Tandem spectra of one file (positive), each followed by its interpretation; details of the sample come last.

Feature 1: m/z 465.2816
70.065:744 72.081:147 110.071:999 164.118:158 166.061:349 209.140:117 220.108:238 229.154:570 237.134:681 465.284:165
Ion formula C22H37N6O5+; adduct and structure open. Class: Polypeptides. Observed at 193 s.
Peaks:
465.284 = C22H37N6O5+ precursor
237.134 = C11H17N4O2+
229.154 = C11H21N2O3+
220.108 = C11H14N3O2+
209.140 = C10H17N4O+
166.061 = C7H8N3O2+
164.118 = C9H14N3+
110.071 = C5H8N3+
72.081 = C4H10N+
70.065 = C4H8N+

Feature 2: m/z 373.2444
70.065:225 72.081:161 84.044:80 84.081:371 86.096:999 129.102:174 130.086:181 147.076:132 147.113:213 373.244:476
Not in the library, but it fragments like leucylvalyllysine (CC(C)CC(N)C(=O)NC(C(=O)NC(CCCCN)C(=O)O)C(C)C) offset by +13.9793 = +O -H2. That gives C17H32N4O5 ([M+H]+). The scaffold is a hypothesis. Observed at 194 s.
Peaks:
373.244 = C17H33N4O5+ precursor
147.113 = C6H15N2O2+
147.076 = C5H11N2O3+
130.086 = C6H12NO2+
129.102 = C6H13N2O+
86.096 = C5H12N+
84.081 = C5H10N+
84.044 = C4H6NO+
72.081 = C4H10N+
70.065 = C4H8N+

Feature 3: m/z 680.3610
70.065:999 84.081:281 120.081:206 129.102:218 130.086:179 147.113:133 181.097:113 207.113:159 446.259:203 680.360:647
Ion C31H50N7O10+, likely [M+H]+ of C31H49N7O10; structure open. Observed at 195 s.
Peaks:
680.360 = C31H50N7O10+ precursor
446.259 = C19H36N5O7+
207.113 = C11H15N2O2+
181.097 = C9H13N2O2+
147.113 = C6H15N2O2+
130.086 = C6H12NO2+
129.102 = C6H13N2O+
120.081 = C8H10N+
84.081 = C5H10N+
70.065 = C4H8N+
Chance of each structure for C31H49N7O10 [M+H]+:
CC(O)C(NC(=O)C(NC(=O)C1CCCN1C(=O)C(Cc1ccccc1)NC(=O)C(N)CO)C(C)O)C(=O)NC(CCCCN)C(=O)O (in silico) 0.19
other 0.81

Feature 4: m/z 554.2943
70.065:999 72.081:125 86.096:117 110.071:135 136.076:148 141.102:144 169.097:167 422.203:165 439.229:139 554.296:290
Ion C24H40N7O8+, likely [M+H]+ of C24H39N7O8; structure open. Observed at 195 s.
Peaks:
554.296 = C24H40N7O8+ precursor
439.229 = C19H31N6O6+
422.203 = C19H28N5O6+
169.097 = C8H13N2O2+
141.102 = C7H13N2O+
136.076 = C8H10NO+
110.071 = C5H8N3+
86.096 = C5H12N+
72.081 = C4H10N+
70.065 = C4H8N+

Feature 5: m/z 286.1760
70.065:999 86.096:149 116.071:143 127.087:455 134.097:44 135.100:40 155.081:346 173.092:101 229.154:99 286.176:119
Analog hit: diprotin A | CCC(C)C(N)C(=O)N1CCCC1C(=O)NC(C(=O)O)C(C)CC | [M+H]+ | delta -56.0626 | -C4H8. Likely C13H23N3O4, observed as [M+H]+. The scaffold is a hypothesis. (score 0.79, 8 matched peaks). Observed at 196 s.
Peaks:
286.176 = C13H24N3O4+ precursor
229.154 = C11H21N2O3+
173.092 = C7H13N2O3+
155.081 = C7H11N2O2+
127.087 = C6H11N2O+
116.071 = C5H10NO2+
86.096 = C5H12N+
70.065 = C4H8N+

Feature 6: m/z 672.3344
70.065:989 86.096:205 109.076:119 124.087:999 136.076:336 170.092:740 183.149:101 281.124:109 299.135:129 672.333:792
Ion C32H46N7O9+, likely [M+H]+ of C32H45N7O9; structure open. Observed at 197 s.
Peaks:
672.333 = C32H46N7O9+ precursor
299.135 = C12H19N4O5+
183.149 = C10H19N2O+
170.092 = C7H12N3O2+
136.076 = C8H10NO+
124.087 = C6H10N3+
109.076 = C6H9N2+
86.096 = C5H12N+
70.065 = C4H8N+

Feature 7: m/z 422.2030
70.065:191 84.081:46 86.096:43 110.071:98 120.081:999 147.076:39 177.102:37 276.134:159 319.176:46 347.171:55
Ion C19H28N5O6+, likely [M+H]+ of C19H27N5O6; structure open. Observed at 197 s.
Peaks:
347.171 = C17H23N4O4+
319.176 = C16H23N4O3+
276.134 = C14H18N3O3+
120.081 = C8H10N+
110.071 = C5H8N3+
86.096 = C5H12N+
84.081 = C5H10N+
70.065 = C4H8N+

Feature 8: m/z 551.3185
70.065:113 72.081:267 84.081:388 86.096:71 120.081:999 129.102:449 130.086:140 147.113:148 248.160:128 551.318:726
Ion C26H43N6O7+, likely [M+H]+ of C26H42N6O7; structure open. Class: Polypeptides. Observed at 200 s.
Peaks:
551.318 = C26H43N6O7+ precursor
248.160 = C10H22N3O4+
147.113 = C6H15N2O2+
130.086 = C6H12NO2+
129.102 = C6H13N2O+
120.081 = C8H10N+
86.096 = C5H12N+
84.081 = C5H10N+
72.081 = C4H10N+
70.065 = C4H8N+
Chance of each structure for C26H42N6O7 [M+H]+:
CC(C)C(NC(=O)CN)C(=O)NC(Cc1ccccc1)C(=O)NC(C(=O)NC(CCCCN)C(=O)O)C(C)O (in silico) 0.20
other 0.80

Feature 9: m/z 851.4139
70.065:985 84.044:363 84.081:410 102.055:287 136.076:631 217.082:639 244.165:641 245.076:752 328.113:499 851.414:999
Ion C38H59N8O14+, likely [M+H]+ of C38H58N8O14; structure open. Class: Polypeptides. Observed at 201 s.
Peaks:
851.414 = C38H59N8O14+ precursor
328.113 = C13H18N3O7+
245.076 = C9H13N2O6+
244.165 = C11H22N3O3+
217.082 = C8H13N2O5+
136.076 = C8H10NO+
102.055 = C4H8NO2+
84.081 = C5H10N+
84.044 = C4H6NO+
70.065 = C4H8N+
Chance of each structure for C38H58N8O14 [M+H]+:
CC(C)C(NC(=O)C(Cc1ccc(O)cc1)NC(=O)C(NC(=O)C(CCC(=O)O)NC(=O)C(N)CC(=O)O)C(C)O)C(=O)N1CCCC1C(=O)NC(CCCCN)C(=O)O (in silico) 0.15
other 0.85

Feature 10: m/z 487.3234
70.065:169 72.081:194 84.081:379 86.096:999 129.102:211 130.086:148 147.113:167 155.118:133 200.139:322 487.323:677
Ion C22H43N6O6+, likely [M+H]+ of C22H42N6O6; structure open. Observed at 202 s.
Peaks:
487.323 = C22H43N6O6+ precursor
200.139 = C9H18N3O2+
155.118 = C8H15N2O+
147.113 = C6H15N2O2+
130.086 = C6H12NO2+
129.102 = C6H13N2O+
86.096 = C5H12N+
84.081 = C5H10N+
72.081 = C4H10N+
70.065 = C4H8N+

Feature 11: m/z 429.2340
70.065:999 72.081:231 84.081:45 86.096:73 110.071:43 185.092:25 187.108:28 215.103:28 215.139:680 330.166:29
Ion C19H33N4O7+, likely [M+H]+ of C19H32N4O7; structure open. Observed at 203 s.
Peaks:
215.139 = C10H19N2O3+
110.071 = C5H8N3+
86.096 = C5H12N+
84.081 = C5H10N+
72.081 = C4H10N+
70.065 = C4H8N+
Chance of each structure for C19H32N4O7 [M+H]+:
CC(C)C(N)C(=O)NC(CC(=O)O)C(=O)N1CCCC1C(=O)NC(C(=O)O)C(C)C (in silico) 0.22
other 0.78

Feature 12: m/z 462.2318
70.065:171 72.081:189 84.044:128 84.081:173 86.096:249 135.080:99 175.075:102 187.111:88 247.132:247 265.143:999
Ion formula C21H36NO10+; adduct and structure open. Observed at 203 s.
Peaks:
265.143 = C15H21O4+
247.132 = C15H19O3+
187.111 = C13H15O+
175.075 = C11H11O2+
135.080 = C9H11O+

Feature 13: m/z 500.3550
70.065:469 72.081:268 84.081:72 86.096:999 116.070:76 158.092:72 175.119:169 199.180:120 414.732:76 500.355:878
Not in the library, but it fragments like leucylisoleucylarginine (CCC(C)C(NC(=O)C(N)CC(C)C)C(=O)NC(CCCN=C(N)N)C(=O)O) offset by +99.0684 = +C5H9NO. So [M+H]+ of C23H45N7O5. Treat the relationship as a lead only. Observed at 204 s.
Peaks:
500.355 = C23H46N7O5+ precursor
199.180 = C11H23N2O+
175.119 = C6H15N4O2+
158.092 = C6H12N3O2+
116.070 = C5H10NO2+
86.096 = C5H12N+
84.081 = C5H10N+
72.081 = C4H10N+
70.065 = C4H8N+

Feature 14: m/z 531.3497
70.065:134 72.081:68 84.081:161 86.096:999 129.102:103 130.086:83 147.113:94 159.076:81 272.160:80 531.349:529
Ion formula C24H47N6O7+; adduct and structure open. Observed at 205 s.
Peaks:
531.349 = C24H47N6O7+ precursor
272.160 = C12H22N3O4+
159.076 = C6H11N2O3+
147.113 = C6H15N2O2+
130.086 = C6H12NO2+
129.102 = C6H13N2O+
86.096 = C5H12N+
84.081 = C5H10N+
72.081 = C4H10N+
70.065 = C4H8N+

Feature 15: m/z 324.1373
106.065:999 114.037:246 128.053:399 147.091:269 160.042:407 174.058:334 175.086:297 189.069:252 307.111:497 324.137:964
Ion formula C15H22N3O3S+; adduct and structure open. Observed at 205 s.
Peaks:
324.137 = C15H22N3O3S+ precursor
307.111 = C15H19N2O3S+
189.069 = C7H13N2O2S+
175.086 = C10H11N2O+
174.058 = C7H12NO2S+
160.042 = C6H10NO2S+
147.091 = C9H11N2+
128.053 = C6H10NS+
114.037 = C5H8NS+
106.065 = C7H8N+

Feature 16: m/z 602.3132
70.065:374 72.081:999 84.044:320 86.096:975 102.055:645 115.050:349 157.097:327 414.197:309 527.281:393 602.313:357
Ion C25H44N7O10+, likely [M+H]+ of C25H43N7O10; structure open. Observed at 206 s.
Peaks:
602.313 = C25H44N7O10+ precursor
527.281 = C23H39N6O8+
414.197 = C17H28N5O7+
157.097 = C7H13N2O2+
115.050 = C4H7N2O2+
102.055 = C4H8NO2+
86.096 = C5H12N+
84.044 = C4H6NO+
72.081 = C4H10N+
70.065 = C4H8N+

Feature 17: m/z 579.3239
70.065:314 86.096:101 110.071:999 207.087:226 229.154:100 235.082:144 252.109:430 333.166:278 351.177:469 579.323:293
Ion C26H43N8O7+, likely [M+H]+ of C26H42N8O7; structure open. Observed at 210 s.
Peaks:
579.323 = C26H43N8O7+ precursor
351.177 = C15H23N6O4+
252.109 = C10H14N5O3+
235.082 = C10H11N4O3+
229.154 = C11H21N2O3+
207.087 = C9H11N4O2+
110.071 = C5H8N3+
86.096 = C5H12N+
70.065 = C4H8N+

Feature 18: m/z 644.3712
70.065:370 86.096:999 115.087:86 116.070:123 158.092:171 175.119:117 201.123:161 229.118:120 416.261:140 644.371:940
Ion C27H50N9O9+, likely [M+H]+ of C27H49N9O9; structure open. Observed at 211 s.
Peaks:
644.371 = C27H50N9O9+ precursor
229.118 = C10H17N2O4+
201.123 = C9H17N2O3+
175.119 = C6H15N4O2+
158.092 = C6H12N3O2+
116.070 = C5H10NO2+
115.087 = C5H11N2O+
86.096 = C5H12N+
70.065 = C4H8N+

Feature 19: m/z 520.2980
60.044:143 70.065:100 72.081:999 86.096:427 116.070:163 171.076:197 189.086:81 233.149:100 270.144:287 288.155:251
Ion C22H42N5O9+, likely [M+H]+ of C22H41N5O9; structure open. Observed at 213 s.
Peaks:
288.155 = C12H22N3O5+
270.144 = C12H20N3O4+
233.149 = C10H21N2O4+
189.086 = C7H13N2O4+
171.076 = C7H11N2O3+
116.070 = C5H10NO2+
86.096 = C5H12N+
72.081 = C4H10N+
70.065 = C4H8N+
60.044 = C2H6NO+
Chance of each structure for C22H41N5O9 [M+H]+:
Seryl-Threonyl-Valyl-Leucyl-Threonine, CC(C)CC(NC(=O)C(NC(=O)C(NC(=O)C(N)CO)C(C)O)C(C)C)C(=O)NC(C(=O)O)C(C)O 0.10
other 0.90

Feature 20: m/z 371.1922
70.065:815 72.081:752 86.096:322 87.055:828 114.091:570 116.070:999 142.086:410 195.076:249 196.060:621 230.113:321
Ion C16H27N4O6+, likely [M+H]+ of C16H26N4O6; structure open. Observed at 213 s.
Peaks:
230.113 = C9H16N3O4+
196.060 = C9H10NO4+
195.076 = C9H11N2O3+
142.086 = C7H12NO2+
116.070 = C5H10NO2+
114.091 = C6H12NO+
87.055 = C3H7N2O+
86.096 = C5H12N+
72.081 = C4H10N+
70.065 = C4H8N+
Chance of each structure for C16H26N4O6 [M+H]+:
CC(=O)NC(C(=O)NC(CC(N)=O)C(=O)N1CCCC1C(=O)O)C(C)C (in silico) 0.10
other 0.90

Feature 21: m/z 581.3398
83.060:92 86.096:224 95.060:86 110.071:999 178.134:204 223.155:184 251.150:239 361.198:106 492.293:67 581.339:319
Ion C26H45N8O7+, likely [M+H]+ of C26H44N8O7; structure open. Observed at 216 s.
Peaks:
581.339 = C26H45N8O7+ precursor
492.293 = C23H38N7O5+
251.150 = C12H19N4O2+
223.155 = C11H19N4O+
178.134 = C10H16N3+
110.071 = C5H8N3+
95.060 = C5H7N2+
86.096 = C5H12N+
83.060 = C4H7N2+
Chance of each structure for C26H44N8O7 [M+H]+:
CC(C)CC(NC(=O)C(N)Cc1cnc[nH]1)C(=O)NC(CCC(N)=O)C(=O)NC(CC(C)C)C(=O)NC(C)C(=O)O (in silico) 0.08
CC(C)CC(N)C(=O)NC(Cc1cnc[nH]1)C(=O)NC(CCC(N)=O)C(=O)NC(CC(C)C)C(=O)NC(C)C(=O)O (in silico) 0.04
other 0.88

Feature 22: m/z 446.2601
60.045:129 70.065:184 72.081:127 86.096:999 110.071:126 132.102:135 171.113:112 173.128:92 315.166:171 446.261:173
Ion C19H36N5O7+, likely [M+H]+ of C19H35N5O7; structure open. Observed at 217 s.
Peaks:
446.261 = C19H36N5O7+ precursor
315.166 = C13H23N4O5+
173.128 = C8H17N2O2+
171.113 = C8H15N2O2+
132.102 = C6H14NO2+
110.071 = C5H8N3+
86.096 = C5H12N+
72.081 = C4H10N+
70.065 = C4H8N+
60.045 = C2H6NO+

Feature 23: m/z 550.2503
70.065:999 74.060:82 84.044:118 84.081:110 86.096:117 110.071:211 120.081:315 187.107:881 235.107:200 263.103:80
Ion C25H36N5O9+, likely [M+H]+ of C25H35N5O9; structure open. Observed at 218 s.
Peaks:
263.103 = C13H15N2O4+
235.107 = C12H15N2O3+
187.107 = C8H15N2O3+
120.081 = C8H10N+
110.071 = C5H8N3+
86.096 = C5H12N+
84.081 = C5H10N+
84.044 = C4H6NO+
74.060 = C3H8NO+
70.065 = C4H8N+
Chance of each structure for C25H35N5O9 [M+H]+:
CC(NC(=O)C1CCCN1C(=O)C(NC(=O)C(Cc1ccccc1)NC(=O)C(N)CC(=O)O)C(C)O)C(=O)O (in silico) 0.19
other 0.81

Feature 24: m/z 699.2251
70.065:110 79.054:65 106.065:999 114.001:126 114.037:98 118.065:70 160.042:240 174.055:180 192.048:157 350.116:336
Ion formula C32H39N6O8S2+; adduct and structure open. Observed at 218 s.
Peaks:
192.048 = C10H10NOS+
174.055 = C10H8NO2+
160.042 = C6H10NO2S+
118.065 = C8H8N+
114.037 = C5H8NS+
114.001 = C4H4NOS+
106.065 = C7H8N+
79.054 = C6H7+
70.065 = C4H8N+
Chance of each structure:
Ampicillin, CC1(C)SC2C(NC(=O)C(N)c3ccccc3)C(=O)N2C1C(=O)O as [2M+H]+ 0.30
CC1(C)SC(C(NC(=O)C(N)c2ccccc2)C(=O)NC(C(=O)NC2C(=O)N3C2SC(C)(C)C3C(=O)O)c2ccccc2)NC1C(=O)O as [M+H]+ 0.12
other 0.58

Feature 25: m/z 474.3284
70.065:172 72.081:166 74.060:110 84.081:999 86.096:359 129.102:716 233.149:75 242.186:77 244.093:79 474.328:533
Ion C22H44N5O6+, likely [M+H]+ of C22H43N5O6; structure open. Observed at 221 s.
Peaks:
474.328 = C22H44N5O6+ precursor
244.093 = C9H14N3O5+
242.186 = C12H24N3O2+
233.149 = C10H21N2O4+
129.102 = C6H13N2O+
86.096 = C5H12N+
84.081 = C5H10N+
74.060 = C3H8NO+
72.081 = C4H10N+
70.065 = C4H8N+

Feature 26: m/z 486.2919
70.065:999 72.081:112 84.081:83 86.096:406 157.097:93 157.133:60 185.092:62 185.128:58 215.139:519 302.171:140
Ion C22H40N5O7+, likely [M+H]+ of C22H39N5O7; structure open. Class: Polypeptides. Observed at 224 s.
Peaks:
302.171 = C13H24N3O5+
215.139 = C10H19N2O3+
185.128 = C9H17N2O2+
185.092 = C8H13N2O3+
157.133 = C8H17N2O+
157.097 = C7H13N2O2+
86.096 = C5H12N+
84.081 = C5H10N+
72.081 = C4H10N+
70.065 = C4H8N+
Chance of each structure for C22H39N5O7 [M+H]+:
CC(C)CC(NC(=O)C(C)N)C(=O)NC(CO)C(=O)N1CCCC1C(=O)NC(C(=O)O)C(C)C (in silico) 0.06
CC(C)CC(N)C(=O)NC(C)C(=O)NC(CO)C(=O)N1CCCC1C(=O)NC(C(=O)O)C(C)C (in silico) 0.06
other 0.88

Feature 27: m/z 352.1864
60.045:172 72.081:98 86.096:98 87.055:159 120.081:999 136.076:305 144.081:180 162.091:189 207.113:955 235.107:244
Ion C17H26N3O5+, likely [M+H]+ of C17H25N3O5; structure open. Observed at 226 s.
Peaks:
235.107 = C12H15N2O3+
207.113 = C11H15N2O2+
162.091 = C10H12NO+
144.081 = C10H10N+
136.076 = C8H10NO+
120.081 = C8H10N+
87.055 = C3H7N2O+
86.096 = C5H12N+
72.081 = C4H10N+
60.045 = C2H6NO+

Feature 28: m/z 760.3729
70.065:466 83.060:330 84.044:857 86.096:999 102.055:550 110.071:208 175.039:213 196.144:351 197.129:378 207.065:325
Ion C32H54N7O14+, likely [M+H]+ of C32H53N7O14; structure open. Observed at 226 s.
Peaks:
207.065 = C11H11O4+
197.129 = C10H17N2O2+
196.144 = C10H18N3O+
175.039 = C10H7O3+
110.071 = C5H8N3+
102.055 = C4H8NO2+
86.096 = C5H12N+
84.044 = C4H6NO+
83.060 = C4H7N2+
70.065 = C4H8N+

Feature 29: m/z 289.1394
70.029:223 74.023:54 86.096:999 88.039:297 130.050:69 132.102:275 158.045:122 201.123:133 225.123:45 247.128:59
Ion C12H21N2O6+, likely [M+H]+ of C12H20N2O6; structure open. Observed at 227 s.
Peaks:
247.128 = C10H19N2O5+
225.123 = C11H17N2O3+
201.123 = C9H17N2O3+
158.045 = C6H8NO4+
132.102 = C6H14NO2+
130.050 = C5H8NO3+
88.039 = C3H6NO2+
86.096 = C5H12N+
74.023 = C2H4NO2+
70.029 = C3H4NO+

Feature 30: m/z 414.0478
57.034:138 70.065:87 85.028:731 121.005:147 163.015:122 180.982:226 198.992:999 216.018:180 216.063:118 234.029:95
Ion formula C12H23Cl3NO8+; adduct and structure open. Observed at 229 s.
Peaks:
234.029 = C6H14Cl2NO4+
216.063 = C6H15ClNO5+
216.018 = C6H12Cl2NO3+
198.992 = C6H9Cl2O3+
180.982 = C6H7Cl2O2+
163.015 = C6H8ClO3+
121.005 = C4H6ClO2+
85.028 = C4H5O2+
57.034 = C3H5O+

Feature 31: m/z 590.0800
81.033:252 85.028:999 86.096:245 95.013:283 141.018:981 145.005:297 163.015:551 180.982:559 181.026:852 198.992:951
Ion formula C18H31Cl3NO14+; adduct and structure open. Class: Organooxygen compounds. Observed at 230 s.
Peaks:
198.992 = C6H9Cl2O3+
181.026 = C6H10ClO4+
180.982 = C6H7Cl2O2+
163.015 = C6H8ClO3+
145.005 = C6H6ClO2+
141.018 = C6H5O4+
95.013 = C5H3O2+
85.028 = C4H5O2+
81.033 = C5H5O+

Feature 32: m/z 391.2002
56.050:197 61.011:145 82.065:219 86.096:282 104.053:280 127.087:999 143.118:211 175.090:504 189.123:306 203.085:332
Ion C16H31N4O5S+, likely [M+H]+ of C16H30N4O5S; structure open. Class: Polypeptides. Observed at 231 s.
Peaks:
189.123 = C8H17N2O3+
175.090 = C7H15N2OS+
143.118 = C7H15N2O+
127.087 = C6H11N2O+
104.053 = C4H10NS+
86.096 = C5H12N+
82.065 = C5H8N+
61.011 = C2H5S+
56.050 = C3H6N+

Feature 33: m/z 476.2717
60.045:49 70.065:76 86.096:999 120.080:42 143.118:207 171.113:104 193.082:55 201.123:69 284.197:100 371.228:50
Ion C20H38N5O8+, likely [M+H]+ of C20H37N5O8; structure open. Observed at 231 s.
Peaks:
371.228 = C17H31N4O5+
284.197 = C14H26N3O3+
201.123 = C9H17N2O3+
193.082 = C6H13N2O5+
171.113 = C8H15N2O2+
143.118 = C7H15N2O+
120.080 = C8H10N+
86.096 = C5H12N+
70.065 = C4H8N+
60.045 = C2H6NO+

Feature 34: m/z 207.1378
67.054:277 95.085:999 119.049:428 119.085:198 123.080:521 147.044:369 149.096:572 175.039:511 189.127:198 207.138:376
Ion formula C13H19O2+; adduct and structure open. Observed at 234 s.
Peaks:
207.138 = C13H19O2+ precursor
189.127 = C13H17O+
149.096 = C10H13O+
123.080 = C8H11O+
119.085 = C9H11+
119.049 = C8H7O+
95.085 = C7H11+
67.054 = C5H7+

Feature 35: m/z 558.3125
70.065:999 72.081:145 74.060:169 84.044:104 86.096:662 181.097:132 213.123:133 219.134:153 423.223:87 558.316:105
Ion C25H44N5O9+, likely [M+H]+ of C25H43N5O9; structure open. Observed at 235 s.
Peaks:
558.316 = C25H44N5O9+ precursor
423.223 = C20H31N4O6+
219.134 = C9H19N2O4+
213.123 = C10H17N2O3+
181.097 = C9H13N2O2+
86.096 = C5H12N+
84.044 = C4H6NO+
74.060 = C3H8NO+
72.081 = C4H10N+
70.065 = C4H8N+
Chance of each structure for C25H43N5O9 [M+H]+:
CCC(C)C(NC(=O)C1CCCN1C(=O)C(N)CCC(=O)O)C(=O)NC(C(=O)NC(C(=O)O)C(C)C)C(C)O (in silico) 0.11
other 0.89

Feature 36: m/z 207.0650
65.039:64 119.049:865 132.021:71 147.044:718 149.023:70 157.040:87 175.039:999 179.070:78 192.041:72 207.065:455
Ion formula C11H11O4+; adduct and structure open. Observed at 237 s.
Peaks:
207.065 = C11H11O4+ precursor
179.070 = C10H11O3+
175.039 = C10H7O3+
149.023 = C8H5O3+
147.044 = C9H7O2+
119.049 = C8H7O+
65.039 = C5H5+

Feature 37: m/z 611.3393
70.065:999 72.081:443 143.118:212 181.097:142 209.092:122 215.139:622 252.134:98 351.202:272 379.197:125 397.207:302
Ion C28H47N6O9+, likely [M+H]+ of C28H46N6O9; structure open. Observed at 237 s.
Peaks:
397.207 = C18H29N4O6+
252.134 = C12H18N3O3+
215.139 = C10H19N2O3+
209.092 = C10H13N2O3+
181.097 = C9H13N2O2+
143.118 = C7H15N2O+
72.081 = C4H10N+
70.065 = C4H8N+
Chance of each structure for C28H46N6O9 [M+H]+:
CC(NC(=O)C1CCCN1C(=O)C(N)CCC(=O)O)C(=O)NC(C(=O)N1CCCC1C(=O)NC(C(=O)O)C(C)C)C(C)C (in silico) 0.17
other 0.83

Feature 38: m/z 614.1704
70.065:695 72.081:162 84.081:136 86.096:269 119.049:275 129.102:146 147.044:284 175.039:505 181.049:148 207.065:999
Ion formula C26H32NO16+; adduct and structure open. Observed at 238 s.
Peaks:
207.065 = C11H11O4+
181.049 = C9H9O4+
175.039 = C10H7O3+
147.044 = C9H7O2+
119.049 = C8H7O+

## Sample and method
Species: Mus musculus
Instrument: Q Exactive
Material: cecum
Extract: 70% methanol
Data set: BAAT knockout mouse metabolome
